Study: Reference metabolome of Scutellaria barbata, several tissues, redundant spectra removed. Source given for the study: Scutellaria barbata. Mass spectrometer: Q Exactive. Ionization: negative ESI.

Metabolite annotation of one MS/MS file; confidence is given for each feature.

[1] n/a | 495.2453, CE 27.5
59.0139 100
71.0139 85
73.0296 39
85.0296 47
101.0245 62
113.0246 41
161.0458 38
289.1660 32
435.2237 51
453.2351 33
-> The ion is C22H39O12-.
Annotated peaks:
  59.0139 C2H3O2-
  71.0139 C3H3O2-
  73.0296 C3H5O2-
  85.0296 C4H5O2-
  101.0245 C4H5O3-
  113.0246 C5H5O3-
  161.0458 C6H9O5-
  289.1660 C14H25O6-
  435.2237 C20H35O10-
  453.2351 C20H37O11-

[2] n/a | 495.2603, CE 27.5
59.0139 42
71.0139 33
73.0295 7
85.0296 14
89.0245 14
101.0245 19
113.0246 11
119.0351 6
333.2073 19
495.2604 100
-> Ion C26H39O9-, likely [M-H]- of C26H40O9; structure open.
Annotated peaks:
  59.0139 C2H3O2-
  71.0139 C3H3O2-
  73.0295 C3H5O2-
  85.0296 C4H5O2-
  89.0245 C3H5O3-
  101.0245 C4H5O3-
  113.0246 C5H5O3-
  119.0351 C4H7O4-
  333.2073 C20H29O4-
  495.2604 C26H39O9- precursor

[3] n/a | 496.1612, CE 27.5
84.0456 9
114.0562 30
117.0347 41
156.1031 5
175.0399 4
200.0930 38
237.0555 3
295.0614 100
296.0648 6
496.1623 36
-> Ion C26H26NO9-; neutral C26H27NO9, RDBE 14; structure open.
Annotated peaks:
  84.0456 C4H6NO-
  114.0562 C5H8NO2-
  117.0347 C8H5O-
  156.1031 C8H14NO2-
  200.0930 C9H14NO4-
  295.0614 C17H11O5-
  496.1623 C26H26NO9- precursor

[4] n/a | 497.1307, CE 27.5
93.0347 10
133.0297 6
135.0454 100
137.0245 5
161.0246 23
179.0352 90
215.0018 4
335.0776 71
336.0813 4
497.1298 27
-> Ion C22H25O13-, likely [M-H]- of C22H26O13; structure open.
Annotated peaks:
  93.0347 C6H5O-
  133.0297 C8H5O2-
  135.0454 C8H7O2-
  137.0245 C7H5O3-
  161.0246 C9H5O3-
  179.0352 C9H7O4-
  335.0776 C16H15O8-
  497.1298 C22H25O13- precursor

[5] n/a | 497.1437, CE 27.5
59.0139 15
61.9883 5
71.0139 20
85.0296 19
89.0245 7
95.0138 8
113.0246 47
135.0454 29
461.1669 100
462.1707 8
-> [M+Cl]-, C20H30O12, CC1OC(OC2C(O)C(CO)OC(OCCc3ccc(O)c(O)c3)C2O)C(O)C(O)C1O, Verbasoside [level 2] Isomers are not excluded.
Annotated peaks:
  59.0139 C2H3O2-
  71.0139 C3H3O2-
  85.0296 C4H5O2-
  89.0245 C3H5O3-
  95.0138 C5H3O2-
  113.0246 C5H5O3-
  135.0454 C8H7O2-
  461.1669 C20H29O12-

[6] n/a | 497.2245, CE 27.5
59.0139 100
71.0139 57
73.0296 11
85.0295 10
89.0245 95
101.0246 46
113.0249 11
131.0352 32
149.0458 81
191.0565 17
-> Ion C21H37O13-, likely [M-H]- of C21H38O13; structure open.
Annotated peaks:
  59.0139 C2H3O2-
  71.0139 C3H3O2-
  73.0296 C3H5O2-
  85.0295 C4H5O2-
  89.0245 C3H5O3-
  101.0246 C4H5O3-
  113.0249 C5H5O3-
  131.0352 C5H7O4-
  149.0458 C5H9O5-
  191.0565 C7H11O6-

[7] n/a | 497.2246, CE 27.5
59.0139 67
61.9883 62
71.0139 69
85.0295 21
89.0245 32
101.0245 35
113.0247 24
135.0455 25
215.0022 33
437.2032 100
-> The ion is C21H37O13-.
Annotated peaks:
  59.0139 C2H3O2-
  71.0139 C3H3O2-
  85.0295 C4H5O2-
  89.0245 C3H5O3-
  101.0245 C4H5O3-
  113.0247 C5H5O3-
  135.0455 C8H7O2-
  437.2032 C19H33O11-

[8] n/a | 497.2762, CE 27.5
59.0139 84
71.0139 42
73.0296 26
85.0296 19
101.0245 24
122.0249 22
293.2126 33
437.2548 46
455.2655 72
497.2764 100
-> The ion is C26H41O9-.
Annotated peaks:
  59.0139 C2H3O2-
  71.0139 C3H3O2-
  73.0296 C3H5O2-
  85.0296 C4H5O2-
  101.0245 C4H5O3-
  293.2126 C18H29O3-
  437.2548 C24H37O7-
  455.2655 C24H39O8-
  497.2764 C26H41O9- precursor

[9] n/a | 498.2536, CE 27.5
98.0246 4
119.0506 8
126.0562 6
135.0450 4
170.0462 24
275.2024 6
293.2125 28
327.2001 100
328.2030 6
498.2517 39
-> Formula C23H35F2N5O5 ([M-H]-), rings plus double bonds: 8. No structure assigned.
Annotated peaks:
  126.0562 C6H8NO2-
  170.0462 C7H8NO4-
  293.2125 C18H29O3-
  498.2517 C23H34F2N5O5- precursor

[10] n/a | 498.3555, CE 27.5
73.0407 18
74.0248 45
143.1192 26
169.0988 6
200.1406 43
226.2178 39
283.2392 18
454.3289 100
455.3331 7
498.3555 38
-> Ion C26H48N3O6-, likely [M-H]- of C26H49N3O6; structure open.
Annotated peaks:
  73.0407 C2H5N2O-
  74.0248 C2H4NO2-
  143.1192 C7H15N2O-
  169.0988 C8H13N2O2-
  200.1406 C9H18N3O2-
  226.2178 C14H28NO-
  283.2392 C16H31N2O2-
  454.3289 C24H44N3O5-
  498.3555 C26H48N3O6- precursor

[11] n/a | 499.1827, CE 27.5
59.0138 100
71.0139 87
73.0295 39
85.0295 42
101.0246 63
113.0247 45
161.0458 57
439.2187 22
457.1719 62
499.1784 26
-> Ion C23H31O12-, likely [M-H]- of C23H32O12; structure open.
Annotated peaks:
  59.0138 C2H3O2-
  71.0139 C3H3O2-
  73.0295 C3H5O2-
  85.0295 C4H5O2-
  101.0246 C4H5O3-
  113.0247 C5H5O3-
  161.0458 C6H9O5-
  457.1719 C21H29O11-
  499.1784 C23H31O12- precursor

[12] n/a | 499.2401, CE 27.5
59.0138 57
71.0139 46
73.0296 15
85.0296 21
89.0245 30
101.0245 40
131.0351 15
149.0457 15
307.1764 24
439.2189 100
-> The ion is C21H39O13-. Class: Fatty Acyls.
Annotated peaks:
  59.0138 C2H3O2-
  71.0139 C3H3O2-
  73.0296 C3H5O2-
  85.0296 C4H5O2-
  89.0245 C3H5O3-
  101.0245 C4H5O3-
  131.0351 C5H7O4-
  149.0457 C5H9O5-
  307.1764 C14H27O7-
  439.2189 C19H35O11-

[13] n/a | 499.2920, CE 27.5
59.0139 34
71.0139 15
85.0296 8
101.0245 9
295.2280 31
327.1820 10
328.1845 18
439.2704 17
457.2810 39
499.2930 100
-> The ion is C26H43O9-.
Annotated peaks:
  59.0139 C2H3O2-
  71.0139 C3H3O2-
  85.0296 C4H5O2-
  101.0245 C4H5O3-
  295.2280 C18H31O3-
  327.1820 C17H27O6-
  439.2704 C24H39O7-
  457.2810 C24H41O8-
  499.2930 C26H43O9- precursor

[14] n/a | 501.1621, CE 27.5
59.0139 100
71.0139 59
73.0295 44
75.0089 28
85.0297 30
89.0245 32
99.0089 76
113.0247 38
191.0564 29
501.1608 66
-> The ion is C22H29O13-.
Annotated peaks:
  59.0139 C2H3O2-
  71.0139 C3H3O2-
  73.0295 C3H5O2-
  75.0089 C2H3O3-
  85.0297 C4H5O2-
  89.0245 C3H5O3-
  99.0089 C4H3O3-
  113.0247 C5H5O3-
  191.0564 C7H11O6-
  501.1608 C22H29O13- precursor

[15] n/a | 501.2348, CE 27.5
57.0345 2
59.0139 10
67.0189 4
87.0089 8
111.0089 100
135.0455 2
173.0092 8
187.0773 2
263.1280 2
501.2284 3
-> Ion C24H37O11-, likely [M-H]- of C24H38O11; structure open. Class: Carboxylic acids and derivatives.
Annotated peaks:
  59.0139 C2H3O2-
  67.0189 C4H3O-
  87.0089 C3H3O3-
  111.0089 C5H3O3-
  173.0092 C6H5O6-

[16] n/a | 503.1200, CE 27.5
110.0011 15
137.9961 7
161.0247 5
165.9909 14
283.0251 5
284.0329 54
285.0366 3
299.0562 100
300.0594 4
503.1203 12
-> Ion C24H23O12-, likely [M-H]- of C24H24O12; structure open.
Annotated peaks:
  161.0247 C9H5O3-
  284.0329 C15H8O6-•
  299.0562 C16H11O6-
  503.1203 C24H23O12- precursor

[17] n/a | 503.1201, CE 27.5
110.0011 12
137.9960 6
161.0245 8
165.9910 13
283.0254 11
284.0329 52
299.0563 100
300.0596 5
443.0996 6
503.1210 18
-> Ion C24H23O12-, likely [M-H]- of C24H24O12; structure open.
Annotated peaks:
  161.0245 C9H5O3-
  284.0329 C15H8O6-•
  299.0563 C16H11O6-
  443.0996 C22H19O10-
  503.1210 C24H23O12- precursor

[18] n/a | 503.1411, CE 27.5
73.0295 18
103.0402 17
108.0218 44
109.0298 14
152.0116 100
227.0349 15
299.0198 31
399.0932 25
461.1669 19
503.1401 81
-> Ion C21H27O14-, likely [M-H]- of C21H28O14; structure open.
Annotated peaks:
  73.0295 C3H5O2-
  103.0402 C4H7O3-
  108.0218 C6H4O2-•
  109.0298 C6H5O2-
  152.0116 C7H4O4-•
  227.0349 C13H7O4-
  399.0932 C17H19O11-
  503.1401 C21H27O14- precursor

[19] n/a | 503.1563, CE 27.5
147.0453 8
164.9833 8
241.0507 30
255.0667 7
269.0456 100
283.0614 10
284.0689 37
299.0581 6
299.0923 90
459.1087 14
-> Ion C25H27O11-, likely [M-H]- of C25H28O11; structure open.
Candidates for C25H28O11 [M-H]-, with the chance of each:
  COc1ccc2c(c1OC)OC1c3ccc(OC4OC(COC(C)=O)C(O)C(O)C4O)cc3OCC21 (17%)
  other (83%)
Annotated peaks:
  147.0453 C9H7O2-
  241.0507 C14H9O4-
  255.0667 C15H11O4-
  269.0456 C15H9O5-
  283.0614 C16H11O5-
  284.0689 C16H12O5-•
  299.0923 C17H15O5-

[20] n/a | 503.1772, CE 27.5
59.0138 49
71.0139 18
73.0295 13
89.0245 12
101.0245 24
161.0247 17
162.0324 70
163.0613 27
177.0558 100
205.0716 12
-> The ion is C22H31O13-.
Annotated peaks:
  59.0138 C2H3O2-
  71.0139 C3H3O2-
  73.0295 C3H5O2-
  89.0245 C3H5O3-
  101.0245 C4H5O3-
  161.0247 C9H5O3-
  162.0324 C9H6O3-•
  163.0613 C6H11O5-
  177.0558 C10H9O3-
  205.0716 C8H13O6-

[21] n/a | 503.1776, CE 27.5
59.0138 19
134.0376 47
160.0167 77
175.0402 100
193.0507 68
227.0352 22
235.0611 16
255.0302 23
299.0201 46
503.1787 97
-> Ion C22H31O13-, likely [M-H]- of C22H32O13; structure open.
Annotated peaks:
  59.0138 C2H3O2-
  134.0376 C8H6O2-•
  175.0402 C10H7O3-
  193.0507 C10H9O4-
  227.0352 C13H7O4-
  235.0611 C12H11O5-
  503.1787 C22H31O13- precursor

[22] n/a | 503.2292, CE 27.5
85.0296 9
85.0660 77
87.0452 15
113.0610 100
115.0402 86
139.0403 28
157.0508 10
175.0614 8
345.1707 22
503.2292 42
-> The ion is C27H35O9-.
Annotated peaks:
  85.0296 C4H5O2-
  85.0660 C5H9O-
  87.0452 C4H7O2-
  113.0610 C6H9O2-
  115.0402 C5H7O3-
  139.0403 C7H7O3-
  157.0508 C7H9O4-
  175.0614 C7H11O5-
  345.1707 C20H25O5-
  503.2292 C27H35O9- precursor

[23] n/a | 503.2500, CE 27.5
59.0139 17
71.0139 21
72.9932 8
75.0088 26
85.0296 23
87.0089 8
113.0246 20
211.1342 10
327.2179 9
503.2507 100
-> Ion C24H39O11-, likely [M-H]- of C24H40O11; structure open.
Annotated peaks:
  59.0139 C2H3O2-
  71.0139 C3H3O2-
  72.9932 C2HO3-
  75.0088 C2H3O3-
  85.0296 C4H5O2-
  87.0089 C3H3O3-
  113.0246 C5H5O3-
  211.1342 C12H19O3-
  327.2179 C18H31O5-
  503.2507 C24H39O11- precursor

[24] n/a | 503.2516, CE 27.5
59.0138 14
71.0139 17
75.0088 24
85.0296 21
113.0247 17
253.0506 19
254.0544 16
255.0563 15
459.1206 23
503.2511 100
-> Ion C24H39O11-, likely [M-H]- of C24H40O11; structure open.
Annotated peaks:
  59.0138 C2H3O2-
  71.0139 C3H3O2-
  75.0088 C2H3O3-
  85.0296 C4H5O2-
  113.0247 C5H5O3-
  253.0506 C15H9O4-
  503.2511 C24H39O11- precursor

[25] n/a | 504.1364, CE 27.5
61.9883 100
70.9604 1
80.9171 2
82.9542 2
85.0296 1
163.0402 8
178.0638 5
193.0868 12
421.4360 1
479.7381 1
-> The ion is best explained as C20H26NO14-.
Annotated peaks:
  163.0402 C9H7O3-
  193.0868 C11H13O3-

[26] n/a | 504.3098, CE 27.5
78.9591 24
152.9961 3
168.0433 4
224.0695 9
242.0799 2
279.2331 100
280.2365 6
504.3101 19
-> Ion C25H47NO7P-, likely [M-H]- of C25H48NO7P; structure open.
Candidates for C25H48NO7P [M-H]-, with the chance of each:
  CCCCCC=CCC=CCCCCCCCC(=O)OCC(O)COP(=O)(O)OCCN(C)C (in silico) (13%)
  CCCCCC=CCC=CCCCCCCCC(=O)OC(CO)COP(=O)(O)OCCN(C)C (13%)
  other (74%)
Annotated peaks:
  78.9591 O3P-
  224.0695 C7H15NO5P-
  279.2331 C18H31O2-
  504.3101 C25H47NO7P- precursor

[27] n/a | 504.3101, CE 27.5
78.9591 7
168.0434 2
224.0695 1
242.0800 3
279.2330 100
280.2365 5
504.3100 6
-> Ion C25H47NO7P-, likely [M-H]- of C25H48NO7P; structure open.
Candidates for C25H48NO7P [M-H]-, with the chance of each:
  CCCCCC=CCC=CCCCCCCCC(=O)OCC(O)COP(=O)(O)OCCN(C)C (in silico) (13%)
  CCCCCC=CCC=CCCCCCCCC(=O)OC(CO)COP(=O)(O)OCCN(C)C (13%)
  other (74%)
Annotated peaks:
  78.9591 O3P-
  279.2330 C18H31O2-
  504.3100 C25H47NO7P- precursor

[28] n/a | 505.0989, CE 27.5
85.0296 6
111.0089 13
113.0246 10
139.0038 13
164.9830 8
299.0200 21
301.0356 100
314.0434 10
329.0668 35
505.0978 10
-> Ion C23H21O13-, likely [M-H]- of C23H22O13; structure open.
Annotated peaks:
  85.0296 C4H5O2-
  111.0089 C5H3O3-
  113.0246 C5H5O3-
  301.0356 C15H9O7-
  329.0668 C17H13O7-
  505.0978 C23H21O13- precursor

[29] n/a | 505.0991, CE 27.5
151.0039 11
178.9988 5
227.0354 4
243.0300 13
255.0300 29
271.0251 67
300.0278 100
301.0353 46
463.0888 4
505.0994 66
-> [M-H]-, C23H22O13, CC(=O)OCC1OC(Oc2c(-c3ccc(O)c(O)c3)oc3cc(O)cc(O)c3c2=O)C(O)C(O)C1O, Quercetin-3-O-glucosyl-6''-acetate [level 2] A positional isomer or stereoisomer could give the same spectrum.
Annotated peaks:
  227.0354 C13H7O4-
  243.0300 C13H7O5-
  300.0278 C15H8O7-•
  301.0353 C15H9O7-
  505.0994 C23H21O13- precursor

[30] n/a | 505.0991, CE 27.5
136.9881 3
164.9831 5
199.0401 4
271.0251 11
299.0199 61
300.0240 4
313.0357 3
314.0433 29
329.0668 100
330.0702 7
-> Putatively 7-GlcA tricin (C23H22O13, [M-H]-): COc1cc(-c2cc(=O)c3c(O)cc(OC4OC(C(=O)O)C(O)C(O)C4O)cc3o2)cc(OC)c1O Regioisomers cannot be ruled out by MS2.
Annotated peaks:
  313.0357 C16H9O7-
  314.0433 C16H10O7-•
  329.0668 C17H13O7-
